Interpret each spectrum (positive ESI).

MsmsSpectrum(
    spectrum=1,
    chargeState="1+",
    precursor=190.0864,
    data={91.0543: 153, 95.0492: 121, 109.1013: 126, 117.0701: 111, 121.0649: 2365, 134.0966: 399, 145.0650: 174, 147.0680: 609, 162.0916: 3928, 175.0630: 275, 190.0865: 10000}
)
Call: The ion is C11H12NO2+. Confidence 1.00. Retention 12.9 min.
Assigned peaks: m/z 190.0865 precursor; m/z 162.0916 C10H12NO+ (loss of CO); m/z 147.0680 C9H9NO+•; m/z 145.0650 C10H9O+ (loss of CH3NO); m/z 134.0966 C9H12N+ (loss of C2O2); m/z 121.0649 C8H9O+ (loss of C3H3NO)

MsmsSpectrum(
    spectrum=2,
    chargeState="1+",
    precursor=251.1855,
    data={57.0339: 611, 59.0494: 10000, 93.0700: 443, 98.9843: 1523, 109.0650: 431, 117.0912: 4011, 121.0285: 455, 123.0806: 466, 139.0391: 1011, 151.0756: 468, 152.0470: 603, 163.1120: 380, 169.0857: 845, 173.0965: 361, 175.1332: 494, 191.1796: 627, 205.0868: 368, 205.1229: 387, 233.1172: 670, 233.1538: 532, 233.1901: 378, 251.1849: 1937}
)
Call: C12H27O5+; most likely C12H26O5 as [M+H]+. No structure assigned. Likely class: Organooxygen compounds. Confidence 0.94. Retention 12.5 min.
Possible structures for C12H26O5 [M+H]+ (probability): Tetrapropylene glycol, CC(O)COC(C)COC(C)COC(C)CO, p=29%; CC(O)COC(C)COCC(C)OCC(C)O, p=8%; CC(O)COCC(C)OC(C)COCC(C)O, p=3%; something else, p=60%
Assigned peaks: m/z 251.1849 precursor; m/z 175.1332 C9H19O3+ (loss of C3H8O2); m/z 123.0806 C8H11O+ (loss of C4H16O4); m/z 117.0912 C6H13O2+ (loss of C6H14O3); m/z 109.0650 C7H9O+ (loss of C5H18O4); m/z 93.0700 C7H9+ (loss of C5H18O5); m/z 59.0494 C3H7O+ (loss of C9H20O4); m/z 57.0339 C3H5O+ (loss of C9H22O4)

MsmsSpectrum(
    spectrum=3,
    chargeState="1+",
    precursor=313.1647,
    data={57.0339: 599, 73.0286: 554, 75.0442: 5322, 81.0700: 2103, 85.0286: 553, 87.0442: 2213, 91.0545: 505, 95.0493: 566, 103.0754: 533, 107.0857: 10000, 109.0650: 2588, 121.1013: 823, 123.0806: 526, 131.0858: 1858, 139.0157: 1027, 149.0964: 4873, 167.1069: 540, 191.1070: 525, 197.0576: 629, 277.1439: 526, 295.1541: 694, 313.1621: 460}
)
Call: The ion is C16H25O6+. Confidence 1.00. Retention 13.1 min.
Assigned peaks: m/z 313.1621 precursor; m/z 295.1541 C16H23O5+ (loss of H2O); m/z 277.1439 C16H21O4+ (loss of 2 H2O); m/z 191.1070 C12H15O2+ (loss of C4H10O4); m/z 167.1069 C10H15O2+ (loss of C6H10O4); m/z 149.0964 C10H13O+ (loss of C6H12O5); m/z 131.0858 C10H11+ (loss of C6H14O6); m/z 123.0806 C8H11O+ (loss of C8H14O5); m/z 109.0650 C7H9O+; m/z 107.0857 C8H11+; m/z 103.0754 C5H11O2+; m/z 95.0493 C6H7O+; m/z 91.0545 C7H7+; m/z 87.0442 C4H7O2+; m/z 85.0286 C4H5O2+; m/z 81.0700 C6H9+; m/z 75.0442 C3H7O2+; m/z 73.0286 C3H5O2+; m/z 57.0339 C3H5O+

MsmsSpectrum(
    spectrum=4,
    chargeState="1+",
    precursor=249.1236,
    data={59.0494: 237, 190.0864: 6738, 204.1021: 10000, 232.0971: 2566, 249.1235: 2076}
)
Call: C13H17N2O3+; most likely C13H16N2O3 as [M+H]+. No structure assigned. Confidence 0.93. Retention 12.7 min.
Possible structures for C13H16N2O3 [M+H]+ (probability): 2-(5-methoxy-1,3-dimethyl-2-oxoindol-3-yl)acetamide, COc1ccc2c(c1)C(C)(CC(N)=O)C(=O)N2C, p=30%; something else, p=70%
Assigned peaks: m/z 249.1235 precursor; m/z 232.0971 C13H14NO3+ (loss of NH3); m/z 204.1021 C12H14NO2+ (loss of CH3NO); m/z 190.0864 C11H12NO2+ (loss of C2H5NO)

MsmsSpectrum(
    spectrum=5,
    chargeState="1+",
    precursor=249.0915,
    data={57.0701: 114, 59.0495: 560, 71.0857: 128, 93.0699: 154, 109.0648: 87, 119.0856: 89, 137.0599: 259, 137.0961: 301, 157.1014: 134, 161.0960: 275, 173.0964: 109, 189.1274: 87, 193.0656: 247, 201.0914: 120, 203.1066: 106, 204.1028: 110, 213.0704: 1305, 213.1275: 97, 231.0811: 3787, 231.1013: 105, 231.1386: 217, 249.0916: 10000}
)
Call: Tentative composition C17H13O2+. Confidence 0.51. Retention 13.1 min.
Assigned peaks: m/z 249.0916 precursor; m/z 231.0811 C17H11O+ (loss of H2O); m/z 213.0704 C17H9+ (loss of 2 H2O); m/z 193.0656 C14H9O+ (loss of C3H4O)

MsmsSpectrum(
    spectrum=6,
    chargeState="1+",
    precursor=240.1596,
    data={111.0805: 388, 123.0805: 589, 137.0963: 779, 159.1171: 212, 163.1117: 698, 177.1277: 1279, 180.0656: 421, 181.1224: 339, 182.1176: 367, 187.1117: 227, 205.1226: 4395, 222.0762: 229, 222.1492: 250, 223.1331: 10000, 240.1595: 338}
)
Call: The ion is C13H22NO3+. Confidence 1.00. Retention 12.8 min.
Assigned peaks: m/z 240.1595 precursor; m/z 223.1331 C13H19O3+ (loss of NH3); m/z 205.1226 C13H17O2+ (loss of H2O + NH3); m/z 177.1277 C12H17O+ (loss of CH5NO2); m/z 163.1117 C11H15O+ (loss of C2H7NO2); m/z 137.0963 C9H13O+ (loss of C4H9NO2); m/z 123.0805 C8H11O+ (loss of C5H11NO2)

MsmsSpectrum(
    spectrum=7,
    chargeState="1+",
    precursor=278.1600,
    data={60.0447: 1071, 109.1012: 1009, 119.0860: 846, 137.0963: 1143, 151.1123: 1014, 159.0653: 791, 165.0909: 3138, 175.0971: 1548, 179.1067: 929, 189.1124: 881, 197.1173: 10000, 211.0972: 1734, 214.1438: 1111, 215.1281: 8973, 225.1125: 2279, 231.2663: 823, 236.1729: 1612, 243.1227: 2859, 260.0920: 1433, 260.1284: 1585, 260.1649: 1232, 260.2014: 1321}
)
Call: C12H24NO6+; most likely C12H20O6 as [M+NH4]+. No structure assigned. Confidence 0.97. Retention 12.7 min.
Assigned peaks: m/z 243.1227 C12H19O5+ (loss of H2O + NH3); m/z 225.1125 C12H17O4+ (loss of 2 H2O + NH3); m/z 215.1281 C11H19O4+ (loss of CH5NO2); m/z 214.1438 C11H20NO3+ (loss of CH2O2 + H2O); m/z 211.0972 C11H15O4+ (loss of CH9NO2); m/z 197.1173 C11H17O3+ (loss of CH7NO3); m/z 189.1124 C9H17O4+ (loss of C3H7NO2); m/z 179.1067 C11H15O2+ (loss of CH9NO4); m/z 175.0971 C8H15O4+ (loss of C4H9NO2); m/z 165.0909 C10H13O2+ (loss of C2H11NO4); m/z 159.0653 C7H11O4+ (loss of C5H13NO2); m/z 151.1123 C10H15O+ (loss of C2H9NO5); m/z 137.0963 C9H13O+ (loss of C3H11NO5); m/z 119.0860 C9H11+ (loss of C3H13NO6); m/z 109.1012 C8H13+ (loss of C4H11NO6)

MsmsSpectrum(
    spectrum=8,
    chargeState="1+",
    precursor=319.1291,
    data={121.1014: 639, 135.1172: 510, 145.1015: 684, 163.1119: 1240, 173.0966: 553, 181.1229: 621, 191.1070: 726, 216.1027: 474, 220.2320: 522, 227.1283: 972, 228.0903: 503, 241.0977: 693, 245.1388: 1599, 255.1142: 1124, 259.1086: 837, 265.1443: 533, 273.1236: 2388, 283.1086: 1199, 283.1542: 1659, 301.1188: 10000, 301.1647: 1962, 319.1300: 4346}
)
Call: C16H19N2O5+; most likely C16H18N2O5 as [M+H]+. No structure assigned. Confidence 0.80. Retention 12.8 min.
Assigned peaks: m/z 319.1300 precursor; m/z 301.1188 C16H17N2O4+ (loss of H2O); m/z 283.1086 C16H15N2O3+ (loss of 2 H2O); m/z 273.1236 C15H17N2O3+ (loss of CH2O2); m/z 259.1086 C14H15N2O3+ (loss of C2H4O2); m/z 241.0977 C14H13N2O2+ (loss of C2H6O3); m/z 216.1027 C13H14NO2+ (loss of C3H5NO3); m/z 191.1070 C12H15O2+ (loss of C4H4N2O3); m/z 173.0966 C12H13O+ (loss of C4H6N2O4); m/z 163.1119 C11H15O+ (loss of C5H4N2O4); m/z 145.1015 C11H13+ (loss of C5H6N2O5); m/z 135.1172 C10H15+ (loss of C6H4N2O5)

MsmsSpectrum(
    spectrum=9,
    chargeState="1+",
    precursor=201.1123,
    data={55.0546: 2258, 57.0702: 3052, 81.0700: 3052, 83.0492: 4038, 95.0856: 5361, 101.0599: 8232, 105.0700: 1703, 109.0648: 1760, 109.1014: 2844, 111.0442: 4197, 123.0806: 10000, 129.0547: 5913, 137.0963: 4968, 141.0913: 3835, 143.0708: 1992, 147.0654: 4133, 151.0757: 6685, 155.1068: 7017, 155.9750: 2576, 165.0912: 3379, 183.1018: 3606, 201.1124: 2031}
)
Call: Unassigned. Retention 12.5 min.

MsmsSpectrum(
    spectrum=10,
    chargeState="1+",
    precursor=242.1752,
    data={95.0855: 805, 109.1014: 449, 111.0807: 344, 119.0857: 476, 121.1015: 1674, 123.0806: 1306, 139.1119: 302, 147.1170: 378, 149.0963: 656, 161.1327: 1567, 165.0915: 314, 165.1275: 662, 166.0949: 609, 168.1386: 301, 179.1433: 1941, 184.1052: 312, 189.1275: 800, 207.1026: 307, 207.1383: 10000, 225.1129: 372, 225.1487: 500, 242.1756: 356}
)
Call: The ion is C13H24NO3+. Confidence 1.00. Retention 13.1 min.
Assigned peaks: m/z 242.1756 precursor; m/z 225.1487 C13H21O3+ (loss of NH3); m/z 207.1383 C13H19O2+ (loss of H2O + NH3); m/z 189.1275 C13H17O+ (loss of 2 H2O + NH3); m/z 179.1433 C12H19O+ (loss of CH5NO2); m/z 165.1275 C11H17O+ (loss of C2H7NO2); m/z 161.1327 C12H17+ (loss of CH7NO3); m/z 149.0963 C10H13O+ (loss of C3H11NO2); m/z 123.0806 C8H11O+ (loss of C5H13NO2); m/z 119.0857 C9H11+ (loss of C4H13NO3); m/z 109.1014 C8H13+ (loss of C5H11NO3); m/z 95.0855 C7H11+ (loss of C6H13NO3)

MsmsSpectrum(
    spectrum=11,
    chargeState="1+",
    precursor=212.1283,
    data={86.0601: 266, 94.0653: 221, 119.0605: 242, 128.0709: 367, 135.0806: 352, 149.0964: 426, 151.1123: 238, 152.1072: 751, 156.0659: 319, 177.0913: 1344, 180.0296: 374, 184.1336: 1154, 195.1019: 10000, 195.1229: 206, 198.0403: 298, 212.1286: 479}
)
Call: The ion is C11H18NO3+. Confidence 0.99. Retention 12.8 min.
Assigned peaks: m/z 212.1286 precursor; m/z 195.1019 C11H15O3+ (loss of NH3); m/z 184.1336 C10H18NO2+ (loss of CO); m/z 177.0913 C11H13O2+ (loss of H2O + NH3); m/z 152.1072 C9H14NO+ (loss of C2H4O2); m/z 149.0964 C10H13O+ (loss of CH5NO2)

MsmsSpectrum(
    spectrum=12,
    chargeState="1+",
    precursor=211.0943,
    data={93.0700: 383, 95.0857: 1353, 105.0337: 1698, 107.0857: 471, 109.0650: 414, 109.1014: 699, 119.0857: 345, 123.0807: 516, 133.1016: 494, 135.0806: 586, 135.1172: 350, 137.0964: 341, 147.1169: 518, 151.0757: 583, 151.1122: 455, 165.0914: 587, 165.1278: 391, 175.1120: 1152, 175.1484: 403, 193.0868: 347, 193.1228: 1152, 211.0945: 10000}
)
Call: C9H16NaO4+; most likely C9H16O4 as [M+Na]+. No structure assigned. Likely class: Fatty Acyls. This ion alone may not settle the call. Confidence 0.91. Retention 13.1 min.
Assigned peaks: m/z 211.0945 precursor; m/z 151.0757 C9H11O2+ (loss of H5NaO2); m/z 137.0964 C9H13O+ (loss of H3NaO3); m/z 135.0806 C9H11O+ (loss of H5NaO3); m/z 123.0807 C8H11O+ (loss of CH5NaO3); m/z 119.0857 C9H11+ (loss of H5NaO4); m/z 109.1014 C8H13+ (loss of CH3NaO4); m/z 109.0650 C7H9O+ (loss of C2H7NaO3); m/z 107.0857 C8H11+ (loss of CH5NaO4); m/z 105.0337 C7H5O+ (loss of C2H11NaO3); m/z 95.0857 C7H11+ (loss of C2H5NaO4); m/z 93.0700 C7H9+ (loss of C2H7NaO4)

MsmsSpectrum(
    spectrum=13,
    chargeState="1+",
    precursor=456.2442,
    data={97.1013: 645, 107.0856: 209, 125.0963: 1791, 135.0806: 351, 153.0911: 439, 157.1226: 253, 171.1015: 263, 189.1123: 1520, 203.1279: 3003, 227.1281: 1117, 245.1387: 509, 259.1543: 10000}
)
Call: C19H38NO11+; most likely C19H34O11 as [M+NH4]+. No structure assigned. Likely class: Glycerolipids. Confidence 1.00. Retention 13.2 min.
Assigned peaks: m/z 259.1543 C13H23O5+ (loss of C6H15NO6); m/z 245.1387 C12H21O5+; m/z 227.1281 C12H19O4+; m/z 203.1279 C10H19O4+; m/z 189.1123 C9H17O4+; m/z 153.0911 C9H13O2+; m/z 125.0963 C8H13O+; m/z 97.1013 C7H13+

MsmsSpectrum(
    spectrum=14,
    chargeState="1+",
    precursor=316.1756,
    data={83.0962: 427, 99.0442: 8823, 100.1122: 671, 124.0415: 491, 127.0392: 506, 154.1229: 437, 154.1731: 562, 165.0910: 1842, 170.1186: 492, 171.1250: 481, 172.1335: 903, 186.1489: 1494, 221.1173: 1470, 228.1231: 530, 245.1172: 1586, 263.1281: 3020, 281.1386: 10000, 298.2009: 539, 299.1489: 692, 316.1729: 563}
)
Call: The ion is C15H26NO6+. Confidence 0.98. Retention 12.7 min.
Assigned peaks: m/z 316.1729 precursor; m/z 299.1489 C15H23O6+ (loss of NH3); m/z 281.1386 C15H21O5+ (loss of H2O + NH3); m/z 263.1281 C15H19O4+ (loss of 2 H2O + NH3); m/z 245.1172 C15H17O3+ (loss of H9NO3); m/z 228.1231 C11H18NO4+ (loss of C4H8O2); m/z 221.1173 C13H17O3+ (loss of C2H9NO3); m/z 186.1489 C10H20NO2+ (loss of C5H6O4); m/z 172.1335 C9H18NO2+ (loss of C6H8O4); m/z 170.1186 C9H16NO2+ (loss of C6H10O4); m/z 165.0910 C10H13O2+ (loss of C5H13NO4); m/z 154.1229 C9H16NO+ (loss of C6H10O5); m/z 127.0392 C6H7O3+ (loss of C9H19NO3); m/z 99.0442 C5H7O2+

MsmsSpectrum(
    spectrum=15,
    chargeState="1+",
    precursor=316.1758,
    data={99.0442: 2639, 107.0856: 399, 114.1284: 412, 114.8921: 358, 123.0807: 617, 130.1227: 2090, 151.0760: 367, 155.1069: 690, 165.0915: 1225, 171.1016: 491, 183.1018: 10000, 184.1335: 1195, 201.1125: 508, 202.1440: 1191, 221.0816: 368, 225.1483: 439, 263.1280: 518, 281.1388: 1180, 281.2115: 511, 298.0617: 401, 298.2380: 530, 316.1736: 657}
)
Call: The ion is C15H26NO6+. Confidence 0.98. Retention 13.1 min.
Assigned peaks: m/z 316.1736 precursor; m/z 281.1388 C15H21O5+ (loss of H2O + NH3); m/z 263.1280 C15H19O4+ (loss of 2 H2O + NH3); m/z 225.1483 C13H21O3+ (loss of C2H5NO3); m/z 202.1440 C10H20NO3+ (loss of C5H6O3); m/z 201.1125 C10H17O4+ (loss of C5H9NO2); m/z 184.1335 C10H18NO2+ (loss of C5H8O4); m/z 183.1018 C10H15O3+ (loss of C5H11NO3); m/z 171.1016 C9H15O3+ (loss of C6H11NO3); m/z 165.0915 C10H13O2+ (loss of C5H13NO4); m/z 155.1069 C9H15O2+ (loss of C6H11NO4); m/z 123.0807 C8H11O+ (loss of C7H15NO5); m/z 99.0442 C5H7O2+

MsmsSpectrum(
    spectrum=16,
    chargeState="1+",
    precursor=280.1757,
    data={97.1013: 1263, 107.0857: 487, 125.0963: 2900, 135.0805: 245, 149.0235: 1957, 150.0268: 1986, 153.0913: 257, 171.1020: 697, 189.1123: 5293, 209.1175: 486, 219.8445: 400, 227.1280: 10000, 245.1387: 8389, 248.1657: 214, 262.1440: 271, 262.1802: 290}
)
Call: C12H22O6, [M+NH4]+: MG 9:1;O2 or an isomer (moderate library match). Belongs to monoacylglycerol. Retention 12.7 min.
Assigned peaks: m/z 245.1387 C12H21O5+ (loss of H2O + NH3); m/z 227.1280 C12H19O4+ (loss of 2 H2O + NH3); m/z 171.1020 C9H15O3+ (loss of C3H11NO3); m/z 153.0913 C9H13O2+ (loss of C3H13NO4); m/z 135.0805 C9H11O+ (loss of C3H15NO5); m/z 125.0963 C8H13O+ (loss of C4H13NO5); m/z 107.0857 C8H11+ (loss of C4H15NO6)

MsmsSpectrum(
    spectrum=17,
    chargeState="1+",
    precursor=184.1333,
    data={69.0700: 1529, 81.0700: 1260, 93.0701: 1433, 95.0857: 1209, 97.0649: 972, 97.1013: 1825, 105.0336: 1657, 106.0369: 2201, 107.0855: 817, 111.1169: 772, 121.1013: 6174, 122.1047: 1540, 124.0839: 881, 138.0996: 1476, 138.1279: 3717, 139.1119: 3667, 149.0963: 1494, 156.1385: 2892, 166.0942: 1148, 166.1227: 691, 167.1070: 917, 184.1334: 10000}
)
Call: The ion is C10H18NO2+. Confidence 1.00. Retention 12.6 min.
Possible structures (probability): azacycloundecane-2,11-dione, O=C1CCCCCCCCC(=O)N1 as [M+H]+, p=8%; 10-amino-10-oxodecanoic acid, NC(=O)CCCCCCCCC(=O)O as [M+H-H2O]+, p=5%; something else, p=87%
Assigned peaks: m/z 184.1334 precursor; m/z 167.1070 C10H15O2+ (loss of NH3); m/z 166.1227 C10H16NO+ (loss of H2O); m/z 156.1385 C9H18NO+ (loss of CO); m/z 149.0963 C10H13O+ (loss of H2O + NH3); m/z 139.1119 C9H15O+ (loss of CH3NO); m/z 138.1279 C9H16N+ (loss of CH2O2); m/z 111.1169 C8H15+ (loss of C2H3NO2); m/z 107.0855 C8H11+ (loss of C2H7NO2); m/z 97.1013 C7H13+ (loss of C3H5NO2); m/z 97.0649 C6H9O+ (loss of C4H9NO); m/z 95.0857 C7H11+ (loss of C3H7NO2); m/z 93.0701 C7H9+ (loss of C3H9NO2); m/z 81.0700 C6H9+ (loss of C4H9NO2); m/z 69.0700 C5H9+ (loss of C5H9NO2)

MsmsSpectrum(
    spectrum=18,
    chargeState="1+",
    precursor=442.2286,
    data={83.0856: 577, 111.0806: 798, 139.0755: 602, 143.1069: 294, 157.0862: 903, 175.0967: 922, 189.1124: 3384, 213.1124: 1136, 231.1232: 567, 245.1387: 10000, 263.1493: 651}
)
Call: C18H36NO11+; most likely C18H32O11 as [M+NH4]+. No structure assigned. Confidence 0.99. Retention 12.5 min.
Assigned peaks: m/z 263.1493 C12H23O6+ (loss of C6H13NO5); m/z 245.1387 C12H21O5+ (loss of C6H15NO6); m/z 231.1232 C11H19O5+; m/z 213.1124 C11H17O4+; m/z 189.1124 C9H17O4+; m/z 175.0967 C8H15O4+; m/z 157.0862 C8H13O3+; m/z 139.0755 C8H11O2+; m/z 111.0806 C7H11O+; m/z 83.0856 C6H11+

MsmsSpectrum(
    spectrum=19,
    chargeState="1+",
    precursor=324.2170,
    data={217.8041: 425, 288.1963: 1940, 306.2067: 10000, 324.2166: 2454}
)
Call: C18H30NO4+; most likely C18H29NO4 as [M+H]+. No structure assigned. Confidence 0.95. Retention 12.8 min.
Possible structures for C18H29NO4 [M+H]+ (probability): CCCCCC(O)C=CCN(C)CC(O)c1ccc(O)c(O)c1, p=12%; something else, p=88%
Assigned peaks: m/z 324.2166 precursor; m/z 306.2067 C18H28NO3+ (loss of H2O); m/z 288.1963 C18H26NO2+ (loss of 2 H2O)

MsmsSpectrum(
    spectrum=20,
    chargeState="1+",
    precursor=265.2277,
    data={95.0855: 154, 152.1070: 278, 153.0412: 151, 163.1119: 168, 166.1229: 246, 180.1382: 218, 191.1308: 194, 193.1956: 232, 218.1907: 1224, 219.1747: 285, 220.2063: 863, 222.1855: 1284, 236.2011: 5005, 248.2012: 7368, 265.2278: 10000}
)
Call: The ion is C16H29N2O+. Confidence 0.94. Retention 12.5 min.
Assigned peaks: m/z 265.2278 precursor; m/z 248.2012 C16H26NO+ (loss of NH3); m/z 236.2011 C15H26NO+ (loss of CH3N); m/z 222.1855 C14H24NO+ (loss of C2H5N); m/z 220.2063 C15H26N+ (loss of CH3NO); m/z 218.1907 C15H24N+ (loss of CH5NO)

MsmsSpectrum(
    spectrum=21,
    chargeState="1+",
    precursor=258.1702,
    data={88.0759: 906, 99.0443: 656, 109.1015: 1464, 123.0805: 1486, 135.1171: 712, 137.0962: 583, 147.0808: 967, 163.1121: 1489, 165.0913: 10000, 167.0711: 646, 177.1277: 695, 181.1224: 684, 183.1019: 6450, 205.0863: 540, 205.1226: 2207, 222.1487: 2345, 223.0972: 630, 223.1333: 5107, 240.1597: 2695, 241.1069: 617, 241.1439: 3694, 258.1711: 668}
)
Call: The ion is C13H24NO4+. Confidence 1.00. Retention 13.2 min.
Assigned peaks: m/z 258.1711 precursor; m/z 241.1439 C13H21O4+ (loss of NH3); m/z 240.1597 C13H22NO3+ (loss of H2O); m/z 223.1333 C13H19O3+ (loss of H2O + NH3); m/z 222.1487 C13H20NO2+ (loss of 2 H2O); m/z 205.1226 C13H17O2+ (loss of 2 H2O + NH3); m/z 183.1019 C10H15O3+ (loss of C3H9NO); m/z 181.1224 C11H17O2+ (loss of C2H7NO2); m/z 177.1277 C12H17O+ (loss of CH7NO3); m/z 165.0913 C10H13O2+ (loss of C3H11NO2); m/z 163.1121 C11H15O+ (loss of C2H9NO3); m/z 147.0808 C10H11O+ (loss of C3H13NO3); m/z 137.0962 C9H13O+ (loss of C4H11NO3); m/z 135.1171 C10H15+ (loss of C3H9NO4); m/z 123.0805 C8H11O+ (loss of C5H13NO3); m/z 109.1015 C8H13+ (loss of C5H11NO4); m/z 99.0443 C5H7O2+ (loss of C8H17NO2)

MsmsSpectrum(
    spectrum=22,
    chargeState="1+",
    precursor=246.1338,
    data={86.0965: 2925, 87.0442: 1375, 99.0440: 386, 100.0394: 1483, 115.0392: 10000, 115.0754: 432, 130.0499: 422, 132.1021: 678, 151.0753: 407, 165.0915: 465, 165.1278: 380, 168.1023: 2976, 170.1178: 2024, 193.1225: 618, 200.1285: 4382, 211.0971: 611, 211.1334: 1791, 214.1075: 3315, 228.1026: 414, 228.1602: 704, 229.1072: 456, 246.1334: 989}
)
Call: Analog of 2-(3-carboxypropanoylamino)-3-methylpentanoic acid (CCC(C)C(N=C(O)CCC(=O)O)C(=O)O); mass difference +14.0157, +CH2. So [M+H]+ of C11H19NO5. The formula is firmer than the structure. Retention 12.6 min.
Assigned peaks: m/z 246.1334 precursor; m/z 214.1075 C10H16NO4+ (loss of CH4O); m/z 200.1285 C10H18NO3+ (loss of CH2O2); m/z 168.1023 C9H14NO2+ (loss of C2H6O3); m/z 132.1021 C6H14NO2+ (loss of C5H6O3); m/z 115.0754 C6H11O2+ (loss of C5H9NO3); m/z 115.0392 C5H7O3+ (loss of C6H13NO2); m/z 100.0394 C4H6NO2+ (loss of C7H14O3); m/z 87.0442 C4H7O2+ (loss of C7H13NO3); m/z 86.0965 C5H12N+ (loss of C6H8O5)

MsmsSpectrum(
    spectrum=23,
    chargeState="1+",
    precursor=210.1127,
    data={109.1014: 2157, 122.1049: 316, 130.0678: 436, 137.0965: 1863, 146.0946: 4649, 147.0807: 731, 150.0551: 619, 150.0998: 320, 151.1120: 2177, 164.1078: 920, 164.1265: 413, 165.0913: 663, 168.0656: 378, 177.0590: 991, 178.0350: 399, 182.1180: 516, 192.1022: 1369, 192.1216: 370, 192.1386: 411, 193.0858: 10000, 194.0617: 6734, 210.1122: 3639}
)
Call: The ion is C11H16NO3+. Confidence 0.99. Retention 13.0 min.
Assigned peaks: m/z 210.1122 precursor; m/z 193.0858 C11H13O3+ (loss of NH3); m/z 192.1022 C11H14NO2+ (loss of H2O); m/z 182.1180 C10H16NO2+ (loss of CO); m/z 165.0913 C10H13O2+ (loss of CH3NO); m/z 164.1078 C10H14NO+ (loss of CH2O2); m/z 151.1120 C10H15O+ (loss of CHNO2); m/z 150.0551 C8H8NO2+ (loss of C3H8O); m/z 147.0807 C10H11O+ (loss of CH5NO2); m/z 137.0965 C9H13O+ (loss of C2H3NO2); m/z 109.1014 C8H13+ (loss of C3H3NO3)

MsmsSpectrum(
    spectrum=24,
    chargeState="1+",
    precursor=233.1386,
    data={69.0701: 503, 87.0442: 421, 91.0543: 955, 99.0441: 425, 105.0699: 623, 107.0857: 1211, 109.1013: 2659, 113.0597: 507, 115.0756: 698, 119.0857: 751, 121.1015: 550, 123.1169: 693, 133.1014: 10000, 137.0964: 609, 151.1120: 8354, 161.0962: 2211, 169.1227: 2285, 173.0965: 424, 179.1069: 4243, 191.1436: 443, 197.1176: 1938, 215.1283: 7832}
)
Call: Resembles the [M+H]+ spectrum of Hydroxysebacic acid (O=C(O)CCCCCCC(O)CC(=O)O, m/z 219.1227); the precursor differs by +CH2. Ion C11H21O5+, neutral C11H20O5. Likely change: one more CH2 (methylated form or homolog). Treat the relationship as a lead only. Retention 12.9 min.
Assigned peaks: m/z 215.1283 C11H19O4+ (loss of H2O); m/z 197.1176 C11H17O3+ (loss of 2 H2O); m/z 179.1069 C11H15O2+ (loss of 3 H2O); m/z 169.1227 C10H17O2+ (loss of CH2O2 + H2O); m/z 161.0962 C11H13O+ (loss of H8O4); m/z 151.1120 C10H15O+ (loss of CH6O4); m/z 137.0964 C9H13O+ (loss of C2H8O4); m/z 133.1014 C10H13+ (loss of CH8O5); m/z 123.1169 C9H15+ (loss of C2H6O5); m/z 119.0857 C9H11+ (loss of C2H10O5); m/z 113.0597 C6H9O2+ (loss of C5H12O3); m/z 109.1013 C8H13+ (loss of C3H8O5); m/z 107.0857 C8H11+ (loss of C3H10O5); m/z 105.0699 C8H9+ (loss of C3H12O5); m/z 99.0441 C5H7O2+ (loss of C6H14O3); m/z 91.0543 C7H7+ (loss of C4H14O5)

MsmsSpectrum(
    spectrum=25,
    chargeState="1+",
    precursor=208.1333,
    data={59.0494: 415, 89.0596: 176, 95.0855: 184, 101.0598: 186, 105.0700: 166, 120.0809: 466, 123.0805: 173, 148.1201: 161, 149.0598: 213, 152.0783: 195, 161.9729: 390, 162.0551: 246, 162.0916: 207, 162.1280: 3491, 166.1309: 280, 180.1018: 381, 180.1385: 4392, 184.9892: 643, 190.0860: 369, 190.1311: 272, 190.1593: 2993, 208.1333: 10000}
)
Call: The ion is C12H18NO2+. Likely class: Pyridines and derivatives. Confidence 0.99. Retention 12.7 min.
Assigned peaks: m/z 208.1333 precursor; m/z 180.1385 C11H18NO+ (loss of CO); m/z 180.1018 C10H14NO2+ (loss of C2H4); m/z 162.1280 C11H16N+ (loss of CH2O2); m/z 162.0916 C10H12NO+ (loss of C2H6O); m/z 149.0598 C9H9O2+ (loss of C3H9N); m/z 120.0809 C8H10N+ (loss of C4H8O2); m/z 101.0598 C5H9O2+ (loss of C7H9N); m/z 95.0855 C7H11+ (loss of C5H7NO2); m/z 59.0494 C3H7O+ (loss of C9H11NO)

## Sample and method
Listed for the study as a whole: Synechococcus, environmental samples
MS platform: Q Exactive HF
Preparation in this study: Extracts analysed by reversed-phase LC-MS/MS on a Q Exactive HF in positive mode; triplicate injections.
Method: positive mode LC-MS/MS, Q Exactive HF
Material: algae extract
Title: DOM Interlab-LCMS 2021 - Lab24
